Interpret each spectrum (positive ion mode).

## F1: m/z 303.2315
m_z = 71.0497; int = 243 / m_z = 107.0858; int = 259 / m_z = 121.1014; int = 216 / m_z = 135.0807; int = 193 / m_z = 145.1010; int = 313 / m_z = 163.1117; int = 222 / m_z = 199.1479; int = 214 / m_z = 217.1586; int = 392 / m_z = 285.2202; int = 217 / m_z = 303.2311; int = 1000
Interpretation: Composition C20H31O2+; not identified further. Confidence 1.00. tR 511 s.
Fragment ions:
- 303.2311 precursor
- 217.1586 C15H21O+ (C5H10O lost)
- 199.1479 C15H19+
- 163.1117 C11H15O+
- 145.1010 C11H13+
- 135.0807 C9H11O+
- 121.1014 C9H13+
- 107.0858 C8H11+
- 71.0497 C4H7O+

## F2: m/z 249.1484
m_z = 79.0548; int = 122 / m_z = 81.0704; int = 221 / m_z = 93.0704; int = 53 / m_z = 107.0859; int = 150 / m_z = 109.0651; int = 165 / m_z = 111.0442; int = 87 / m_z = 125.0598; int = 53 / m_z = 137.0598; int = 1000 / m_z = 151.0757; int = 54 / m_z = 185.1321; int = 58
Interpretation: Likely formula C15H20O3 ([M+H]+, ion C15H21O3+). Confidence 0.79. tR 516 s.
Fragment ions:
- 185.1321 C14H17+ (CH2O2 + H2O lost)
- 151.0757 C9H11O2+ (C6H10O lost)
- 137.0598 C8H9O2+
- 125.0598 C7H9O2+
- 111.0442 C6H7O2+
- 109.0651 C7H9O+
- 107.0859 C8H11+
- 93.0704 C7H9+
- 81.0704 C6H9+
- 79.0548 C6H7+

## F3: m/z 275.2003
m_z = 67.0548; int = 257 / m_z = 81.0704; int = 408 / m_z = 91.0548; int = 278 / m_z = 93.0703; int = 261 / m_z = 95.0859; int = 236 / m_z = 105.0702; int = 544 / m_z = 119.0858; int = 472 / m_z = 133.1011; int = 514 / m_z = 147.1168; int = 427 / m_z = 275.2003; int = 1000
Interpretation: Composition C18H27O2+; not identified further. Confidence 1.00. tR 494 s.
Fragment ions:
- 275.2003 precursor
- 147.1168 C11H15+
- 133.1011 C10H13+
- 119.0858 C9H11+
- 105.0702 C8H9+
- 95.0859 C7H11+
- 93.0703 C7H9+
- 91.0548 C7H7+
- 81.0704 C6H9+
- 67.0548 C5H7+

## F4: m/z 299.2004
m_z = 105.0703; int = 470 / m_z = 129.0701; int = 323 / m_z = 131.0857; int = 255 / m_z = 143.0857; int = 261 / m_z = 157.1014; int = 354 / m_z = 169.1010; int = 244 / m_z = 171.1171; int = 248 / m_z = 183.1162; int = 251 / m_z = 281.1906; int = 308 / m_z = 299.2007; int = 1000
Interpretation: Composition C20H27O2+; not identified further. Confidence 1.00. tR 532 s.
Fragment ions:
- 299.2007 precursor
- 281.1906 C20H25O+ (H2O lost)
- 171.1171 C13H15+
- 169.1010 C13H13+
- 157.1014 C12H13+
- 143.0857 C11H11+
- 131.0857 C10H11+
- 129.0701 C10H9+
- 105.0703 C8H9+

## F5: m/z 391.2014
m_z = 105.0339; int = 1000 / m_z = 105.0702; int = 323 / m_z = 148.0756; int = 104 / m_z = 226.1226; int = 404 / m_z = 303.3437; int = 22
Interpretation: Formula only (level 4): C24H26N2O3, [M+H]+. tR 517 s.
Fragment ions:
- 226.1226 C15H16NO+
- 148.0756 C9H10NO+
- 105.0702 C8H9+
- 105.0339 C7H5O+

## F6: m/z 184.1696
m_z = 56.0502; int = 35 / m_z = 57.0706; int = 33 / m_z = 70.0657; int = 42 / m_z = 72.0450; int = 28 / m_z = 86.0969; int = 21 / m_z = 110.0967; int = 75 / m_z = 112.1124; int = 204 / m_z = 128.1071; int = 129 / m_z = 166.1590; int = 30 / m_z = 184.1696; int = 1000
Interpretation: Composition C11H22NO+; not identified further. Confidence 1.00. tR 537 s.
Fragment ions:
- 184.1696 precursor
- 166.1590 C11H20N+ (H2O lost)
- 128.1071 C7H14NO+ (C4H8 lost)
- 112.1124 C7H14N+ (C4H8O lost)
- 110.0967 C7H12N+ (C4H10O lost)
- 86.0969 C5H12N+ (C6H10O lost)
- 72.0450 C3H6NO+
- 70.0657 C4H8N+
- 57.0706 C4H9+
- 56.0502 C3H6N+

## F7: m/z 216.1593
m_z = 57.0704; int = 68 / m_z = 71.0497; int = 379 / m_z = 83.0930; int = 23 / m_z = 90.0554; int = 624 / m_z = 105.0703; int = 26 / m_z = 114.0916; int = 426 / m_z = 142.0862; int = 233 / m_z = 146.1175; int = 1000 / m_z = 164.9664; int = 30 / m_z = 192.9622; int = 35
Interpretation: Likely formula C11H21NO3 ([M+H]+, ion C11H22NO3+). Likely class: Carboxylic acids and derivatives. Confidence 1.00. tR 500 s.
Fragment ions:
- 146.1175 C7H16NO2+ (C4H6O lost)
- 142.0862 C7H12NO2+ (C4H10O lost)
- 114.0916 C6H12NO+
- 90.0554 C3H8NO2+
- 71.0497 C4H7O+
- 57.0704 C4H9+

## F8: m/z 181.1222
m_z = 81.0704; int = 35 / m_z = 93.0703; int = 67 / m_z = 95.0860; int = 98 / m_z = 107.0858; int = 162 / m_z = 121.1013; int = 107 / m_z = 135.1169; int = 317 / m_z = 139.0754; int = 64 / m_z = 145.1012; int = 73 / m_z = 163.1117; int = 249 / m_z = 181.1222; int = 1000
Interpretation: Level 2: Dihydroactinidiolide | C11H16O2 | [M+H]+ | CC1(C)CCCC2(C)OC(=O)C=C12. tR 547 s.
Fragment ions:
- 181.1222 precursor
- 163.1117 C11H15O+ (H2O lost)
- 145.1012 C11H13+ (2 H2O lost)
- 139.0754 C8H11O2+ (C3H6 lost)
- 135.1169 C10H15+ (CH2O2 lost)
- 121.1013 C9H13+ (C2H4O2 lost)
- 107.0858 C8H11+ (C3H6O2 lost)
- 95.0860 C7H11+ (C4H6O2 lost)
- 93.0703 C7H9+ (C4H8O2 lost)
- 81.0704 C6H9+

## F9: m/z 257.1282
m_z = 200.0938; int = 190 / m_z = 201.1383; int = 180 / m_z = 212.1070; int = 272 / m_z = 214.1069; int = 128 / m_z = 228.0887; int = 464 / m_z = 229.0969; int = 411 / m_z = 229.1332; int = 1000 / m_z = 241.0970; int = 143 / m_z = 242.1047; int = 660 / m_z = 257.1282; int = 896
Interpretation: Composition C15H17N2O2+; not identified further. Confidence 1.00. tR 502 s.
Fragment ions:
- 257.1282 precursor
- 242.1047 C14H14N2O2+•
- 241.0970 C14H13N2O2+ (CH4 lost)
- 229.1332 C14H17N2O+ (CO lost)
- 229.0969 C13H13N2O2+ (C2H4 lost)
- 212.1070 C14H14NO+ (CH3NO lost)
- 201.1383 C13H17N2+ (C2O2 lost)

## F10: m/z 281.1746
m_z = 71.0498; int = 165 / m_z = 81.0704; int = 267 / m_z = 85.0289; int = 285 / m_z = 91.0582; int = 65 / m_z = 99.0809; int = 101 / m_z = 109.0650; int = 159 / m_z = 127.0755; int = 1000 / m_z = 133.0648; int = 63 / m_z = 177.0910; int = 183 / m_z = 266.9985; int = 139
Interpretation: Composition C16H25O4+; not identified further. Confidence 1.00. tR 535 s.
Fragment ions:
- 177.0910 C11H13O2+
- 133.0648 C9H9O+
- 127.0755 C7H11O2+
- 109.0650 C7H9O+
- 99.0809 C6H11O+
- 85.0289 C4H5O2+
- 81.0704 C6H9+
- 71.0498 C4H7O+

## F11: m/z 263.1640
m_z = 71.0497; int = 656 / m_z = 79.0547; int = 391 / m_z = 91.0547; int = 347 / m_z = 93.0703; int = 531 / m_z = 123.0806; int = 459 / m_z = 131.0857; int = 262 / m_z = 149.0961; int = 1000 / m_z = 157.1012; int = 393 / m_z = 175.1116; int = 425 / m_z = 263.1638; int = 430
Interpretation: Composition C16H23O3+; not identified further. Confidence 1.00. tR 513 s.
Fragment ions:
- 263.1638 precursor
- 175.1116 C12H15O+ (C4H8O2 lost)
- 157.1012 C12H13+
- 149.0961 C10H13O+
- 131.0857 C10H11+
- 123.0806 C8H11O+
- 93.0703 C7H9+
- 91.0547 C7H7+
- 79.0547 C6H7+
- 71.0497 C4H7O+

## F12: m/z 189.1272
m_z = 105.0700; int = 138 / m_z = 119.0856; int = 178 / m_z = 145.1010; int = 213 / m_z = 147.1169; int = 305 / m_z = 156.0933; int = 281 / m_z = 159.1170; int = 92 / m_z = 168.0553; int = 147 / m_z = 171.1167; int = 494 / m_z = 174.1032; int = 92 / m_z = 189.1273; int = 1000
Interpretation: Composition C13H17O+; not identified further. Confidence 1.00. tR 500 s.
Fragment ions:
- 189.1273 precursor
- 171.1167 C13H15+ (H2O lost)
- 159.1170 C12H15+ (CH2O lost)
- 156.0933 C12H12+•
- 147.1169 C11H15+ (C2H2O lost)
- 145.1010 C11H13+ (C2H4O lost)
- 119.0856 C9H11+ (C4H6O lost)
- 105.0700 C8H9+ (C5H8O lost)

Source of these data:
Organism: Rivularia sp.
Mass spectrometer: Q Exactive HF
Preparation in this study: Methanol extract or standards injected on Kinetex C18 micro-flow column (150x1 mm) with water/acetonitrile 0.1% formic acid gradient; post-column ammonium acetate make-up and chymotrypsin infusion; Q Exactive HF, positive mode.
Material: cyanobacterial biofilm crude extract
Study: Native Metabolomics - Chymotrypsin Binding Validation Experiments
